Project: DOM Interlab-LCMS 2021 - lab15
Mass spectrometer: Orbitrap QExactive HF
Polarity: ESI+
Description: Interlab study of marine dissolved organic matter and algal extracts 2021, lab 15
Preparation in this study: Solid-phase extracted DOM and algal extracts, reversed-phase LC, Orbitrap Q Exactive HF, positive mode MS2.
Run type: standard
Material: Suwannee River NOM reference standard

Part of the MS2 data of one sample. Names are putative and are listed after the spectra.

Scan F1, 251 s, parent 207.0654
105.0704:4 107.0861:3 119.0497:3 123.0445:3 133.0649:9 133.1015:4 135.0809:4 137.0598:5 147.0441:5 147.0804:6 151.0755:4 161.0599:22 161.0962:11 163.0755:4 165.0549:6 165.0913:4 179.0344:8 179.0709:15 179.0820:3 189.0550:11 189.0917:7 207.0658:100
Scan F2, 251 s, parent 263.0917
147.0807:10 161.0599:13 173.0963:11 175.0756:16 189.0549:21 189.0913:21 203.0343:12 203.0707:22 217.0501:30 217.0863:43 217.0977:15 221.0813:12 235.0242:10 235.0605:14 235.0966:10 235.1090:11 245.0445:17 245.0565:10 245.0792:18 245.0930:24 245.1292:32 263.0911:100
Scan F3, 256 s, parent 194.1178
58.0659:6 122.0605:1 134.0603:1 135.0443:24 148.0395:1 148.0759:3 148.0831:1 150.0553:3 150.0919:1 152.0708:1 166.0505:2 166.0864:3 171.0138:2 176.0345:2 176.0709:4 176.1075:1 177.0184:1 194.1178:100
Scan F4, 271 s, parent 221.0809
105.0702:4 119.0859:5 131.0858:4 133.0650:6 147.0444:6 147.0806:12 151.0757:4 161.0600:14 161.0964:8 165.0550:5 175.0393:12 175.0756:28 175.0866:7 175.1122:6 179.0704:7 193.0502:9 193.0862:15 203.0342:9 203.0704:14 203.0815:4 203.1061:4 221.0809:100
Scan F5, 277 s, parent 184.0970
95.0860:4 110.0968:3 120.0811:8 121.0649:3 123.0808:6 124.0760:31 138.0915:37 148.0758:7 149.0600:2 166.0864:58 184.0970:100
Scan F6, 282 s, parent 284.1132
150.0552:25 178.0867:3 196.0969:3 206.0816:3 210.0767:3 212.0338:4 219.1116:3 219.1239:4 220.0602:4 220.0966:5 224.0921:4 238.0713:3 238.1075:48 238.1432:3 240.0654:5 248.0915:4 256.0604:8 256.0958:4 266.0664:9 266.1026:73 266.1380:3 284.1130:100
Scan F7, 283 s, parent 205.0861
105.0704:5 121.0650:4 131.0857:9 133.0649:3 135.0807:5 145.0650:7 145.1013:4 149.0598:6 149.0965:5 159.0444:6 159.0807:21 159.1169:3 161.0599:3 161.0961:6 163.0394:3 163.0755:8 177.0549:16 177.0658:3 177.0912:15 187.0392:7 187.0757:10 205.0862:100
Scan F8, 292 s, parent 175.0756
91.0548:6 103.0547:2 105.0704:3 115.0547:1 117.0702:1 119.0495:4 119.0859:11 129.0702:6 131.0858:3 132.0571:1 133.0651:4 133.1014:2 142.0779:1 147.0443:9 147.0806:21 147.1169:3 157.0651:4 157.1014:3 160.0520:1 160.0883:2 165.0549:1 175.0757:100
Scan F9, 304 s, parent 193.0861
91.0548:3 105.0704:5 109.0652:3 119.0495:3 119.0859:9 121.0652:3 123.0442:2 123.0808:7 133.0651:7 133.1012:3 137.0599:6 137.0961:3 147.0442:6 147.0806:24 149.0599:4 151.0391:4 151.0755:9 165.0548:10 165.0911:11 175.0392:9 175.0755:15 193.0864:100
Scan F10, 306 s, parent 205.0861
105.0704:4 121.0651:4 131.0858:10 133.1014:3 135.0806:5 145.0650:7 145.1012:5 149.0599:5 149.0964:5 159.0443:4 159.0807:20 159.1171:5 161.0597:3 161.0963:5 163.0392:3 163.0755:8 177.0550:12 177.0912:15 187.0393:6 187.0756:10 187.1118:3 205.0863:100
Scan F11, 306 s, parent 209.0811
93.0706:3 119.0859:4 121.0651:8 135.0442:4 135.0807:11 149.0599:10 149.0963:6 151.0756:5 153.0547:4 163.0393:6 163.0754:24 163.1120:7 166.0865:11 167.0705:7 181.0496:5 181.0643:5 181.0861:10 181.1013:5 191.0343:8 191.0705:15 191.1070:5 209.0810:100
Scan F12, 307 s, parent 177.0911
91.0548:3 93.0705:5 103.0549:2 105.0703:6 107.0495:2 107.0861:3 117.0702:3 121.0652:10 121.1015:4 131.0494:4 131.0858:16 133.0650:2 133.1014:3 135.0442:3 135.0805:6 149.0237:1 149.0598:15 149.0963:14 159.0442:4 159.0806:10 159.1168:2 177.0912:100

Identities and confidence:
F1 (207.0654): Ion formula C11H11O4+; adduct and structure open.
Peak formulas, by exact mass: 207.0658: precursor; 189.0550: C11H9O3+ (H2O lost); 179.0709: C10H11O3+ (CO lost); 179.0344: C9H7O4+ (C2H4 lost); 165.0549: C9H9O3+ (C2H2O lost); 163.0755: C10H11O2+ (CO2 lost); 161.0599: C10H9O2+ (CH2O2 lost); 151.0755: C9H11O2+ (C2O2 lost); 147.0441: C9H7O2+ (C2H4O2 lost); 137.0598: C8H9O2+ (C3H2O2 lost); 135.0809: C9H11O+ (C2O3 lost); 133.0649: C9H9O+ (C2H2O3 lost); 123.0445: C7H7O2+ (C4H4O2 lost); 119.0497: C8H7O+ (C3H4O3 lost); 107.0861: C8H11+ (C3O4 lost); 105.0704: C8H9+
F2 (263.0917): Ion formula C14H15O5+; adduct and structure open.
Peak formulas, by exact mass: 263.0911: precursor; 235.0966: C13H15O4+ (CO lost); 235.0605: C12H11O5+ (C2H4 lost); 221.0813: C12H13O4+ (C2H2O lost); 217.0863: C13H13O3+ (CH2O2 lost); 217.0501: C12H9O4+ (C2H6O lost); 203.0707: C12H11O3+ (C2H4O2 lost); 203.0343: C11H7O4+ (C3H8O lost); 189.0913: C12H13O2+ (C2H2O3 lost); 189.0549: C11H9O3+ (C3H6O2 lost); 175.0756: C11H11O2+ (C3H4O3 lost); 173.0963: C12H13O+ (C2H2O4 lost); 161.0599: C10H9O2+; 147.0807: C10H11O+
F3 (194.1178): Ion C11H16NO2+, likely [M+H]+ of C11H15NO2; structure open.
Peak formulas, by exact mass: 194.1178: precursor; 176.1075: C11H14NO+ (H2O lost); 166.0864: C9H12NO2+ (C2H4 lost); 152.0708: C8H10NO2+ (C3H6 lost); 150.0553: C8H8NO2+ (C3H8 lost); 148.0759: C9H10NO+ (C2H6O lost); 135.0443: C8H7O2+ (C3H9N lost); 58.0659: C3H8N+
F4 (221.0809): Ion formula C12H13O4+; adduct and structure open.
Peak formulas, by exact mass: 221.0809: precursor; 203.0704: C12H11O3+ (H2O lost); 193.0862: C11H13O3+ (CO lost); 193.0502: C10H9O4+ (C2H4 lost); 179.0704: C10H11O3+ (C2H2O lost); 175.0756: C11H11O2+ (CH2O2 lost); 175.0393: C10H7O3+ (C2H6O lost); 165.0550: C9H9O3+ (C3H4O lost); 161.0600: C10H9O2+ (C2H4O2 lost); 151.0757: C9H11O2+ (C3H2O2 lost); 147.0806: C10H11O+ (C2H2O3 lost); 147.0444: C9H7O2+ (C3H6O2 lost); 133.0650: C9H9O+ (C3H4O3 lost); 131.0858: C10H11+ (C2H2O4 lost); 119.0859: C9H11+; 105.0702: C8H9+
F5 (184.0970): Ion formula C9H14NO3+; adduct and structure open.
Peak formulas, by exact mass: 184.0970: precursor; 166.0864: C9H12NO2+ (H2O lost); 148.0758: C9H10NO+ (2 H2O lost); 138.0915: C8H12NO+ (CH2O2 lost); 124.0760: C7H10NO+ (C2H4O2 lost); 123.0808: C8H11O+ (CH3NO2 lost); 121.0649: C8H9O+ (CH5NO2 lost); 120.0811: C8H10N+ (CH2O2 + H2O lost); 110.0968: C7H12N+ (C2H2O3 lost); 95.0860: C7H11+ (C2H3NO3 lost)
F6 (284.1132): Ion C13H18NO6+, likely [M+H]+ of C13H17NO6; structure open.
Peak formulas, by exact mass: 284.1130: precursor; 266.1026: C13H16NO5+ (H2O lost); 238.1075: C12H16NO4+ (CH2O2 lost); 238.0713: C11H12NO5+ (C2H6O lost); 224.0921: C11H14NO4+ (C2H4O2 lost); 210.0767: C10H12NO4+ (C3H6O2 lost); 206.0816: C11H12NO3+ (C2H6O3 lost); 196.0969: C10H14NO3+ (C3H4O3 lost); 178.0867: C10H12NO2+; 150.0552: C8H8NO2+
Chance of each structure for C13H17NO6 [M+H]+: CC(O)C(NC(Cc1ccc(O)cc1)C(=O)O)C(=O)O 7%; CCC(NC(Cc1ccc(O)c(O)c1)C(=O)O)C(=O)O 5%; something else 88%
F7 (205.0861): Ion formula C12H13O3+; adduct and structure open. Possibly formed in the source.
Peak formulas, by exact mass: 205.0862: precursor; 187.0757: C12H11O2+ (H2O lost); 177.0912: C11H13O2+ (CO lost); 177.0549: C10H9O3+ (C2H4 lost); 163.0755: C10H11O2+ (C2H2O lost); 163.0394: C9H7O3+ (C3H6 lost); 161.0961: C11H13O+ (CO2 lost); 161.0599: C10H9O2+ (C2H4O lost); 159.0807: C11H11O+ (CH2O2 lost); 159.0444: C10H7O2+ (C2H6O lost); 149.0965: C10H13O+ (C2O2 lost); 149.0598: C9H9O2+ (C3H4O lost); 145.0650: C10H9O+ (C2H4O2 lost); 135.0807: C9H11O+ (C3H2O2 lost); 133.0649: C9H9O+ (C3H4O2 lost); 131.0857: C10H11+ (C2H2O3 lost); 121.0650: C8H9O+ (C4H4O2 lost); 105.0704: C8H9+
F8 (175.0756): Ion formula C11H11O2+; adduct and structure open.
Peak formulas, by exact mass: 175.0757: precursor; 157.0651: C11H9O+ (H2O lost); 147.0806: C10H11O+ (CO lost); 147.0443: C9H7O2+ (C2H4 lost); 133.0651: C9H9O+ (C2H2O lost); 131.0858: C10H11+ (CO2 lost); 129.0702: C10H9+ (CH2O2 lost); 119.0859: C9H11+ (C2O2 lost); 119.0495: C8H7O+ (C3H4O lost); 117.0702: C9H9+ (C2H2O2 lost); 115.0547: C9H7+ (C2H4O2 lost); 105.0704: C8H9+ (C3H2O2 lost); 103.0547: C8H7+ (C3H4O2 lost); 91.0548: C7H7+ (C4H4O2 lost)
F9 (193.0861): Ion formula C11H13O3+; adduct and structure open.
Peak formulas, by exact mass: 193.0864: precursor; 175.0755: C11H11O2+ (H2O lost); 165.0911: C10H13O2+ (CO lost); 165.0548: C9H9O3+ (C2H4 lost); 151.0755: C9H11O2+ (C2H2O lost); 151.0391: C8H7O3+ (C3H6 lost); 149.0599: C9H9O2+ (C2H4O lost); 147.0806: C10H11O+ (CH2O2 lost); 147.0442: C9H7O2+ (C2H6O lost); 137.0961: C9H13O+ (C2O2 lost); 137.0599: C8H9O2+ (C3H4O lost); 133.0651: C9H9O+ (C2H4O2 lost); 123.0808: C8H11O+ (C3H2O2 lost); 123.0442: C7H7O2+ (C4H6O lost); 121.0652: C8H9O+ (C3H4O2 lost); 119.0859: C9H11+ (C2H2O3 lost); 119.0495: C8H7O+ (C3H6O2 lost); 109.0652: C7H9O+ (C4H4O2 lost); 105.0704: C8H9+ (C3H4O3 lost); 91.0548: C7H7+
F10 (205.0861): Ion formula C12H13O3+; adduct and structure open. Possibly formed in the source.
Peak formulas, by exact mass: 205.0863: precursor; 187.0756: C12H11O2+ (H2O lost); 177.0912: C11H13O2+ (CO lost); 177.0550: C10H9O3+ (C2H4 lost); 163.0755: C10H11O2+ (C2H2O lost); 163.0392: C9H7O3+ (C3H6 lost); 161.0963: C11H13O+ (CO2 lost); 161.0597: C10H9O2+ (C2H4O lost); 159.0807: C11H11O+ (CH2O2 lost); 159.0443: C10H7O2+ (C2H6O lost); 149.0964: C10H13O+ (C2O2 lost); 149.0599: C9H9O2+ (C3H4O lost); 145.0650: C10H9O+ (C2H4O2 lost); 135.0806: C9H11O+ (C3H2O2 lost); 133.1014: C10H13+ (C2O3 lost); 131.0858: C10H11+ (C2H2O3 lost); 121.0651: C8H9O+ (C4H4O2 lost); 105.0704: C8H9+
F11 (209.0811): Ion formula C11H13O4+; adduct and structure open.
Peak formulas, by exact mass: 209.0810: precursor; 191.0705: C11H11O3+ (H2O lost); 181.0861: C10H13O3+ (CO lost); 181.0496: C9H9O4+ (C2H4 lost); 167.0705: C9H11O3+ (C2H2O lost); 163.0754: C10H11O2+ (CH2O2 lost); 163.0393: C9H7O3+ (C2H6O lost); 153.0547: C8H9O3+ (C3H4O lost); 151.0756: C9H11O2+ (C2H2O2 lost); 149.0599: C9H9O2+ (C2H4O2 lost); 135.0807: C9H11O+ (C2H2O3 lost); 135.0442: C8H7O2+ (C3H6O2 lost); 121.0651: C8H9O+ (C3H4O3 lost); 119.0859: C9H11+ (C2H2O4 lost); 93.0706: C7H9+
F12 (177.0911): Ion formula C11H13O2+; adduct and structure open. May be an in-source fragment of F10.
Peak formulas, by exact mass: 177.0912: precursor; 159.0806: C11H11O+ (H2O lost); 149.0963: C10H13O+ (CO lost); 149.0598: C9H9O2+ (C2H4 lost); 135.0805: C9H11O+ (C2H2O lost); 135.0442: C8H7O2+ (C3H6 lost); 133.1014: C10H13+ (CO2 lost); 133.0650: C9H9O+ (C2H4O lost); 131.0858: C10H11+ (CH2O2 lost); 131.0494: C9H7O+ (C2H6O lost); 121.1015: C9H13+ (C2O2 lost); 121.0652: C8H9O+ (C3H4O lost); 117.0702: C9H9+ (C2H4O2 lost); 107.0861: C8H11+ (C3H2O2 lost); 107.0495: C7H7O+ (C4H6O lost); 105.0703: C8H9+ (C3H4O2 lost); 103.0549: C8H7+ (C3H6O2 lost); 93.0705: C7H9+ (C4H4O2 lost); 91.0548: C7H7+ (C4H6O2 lost)
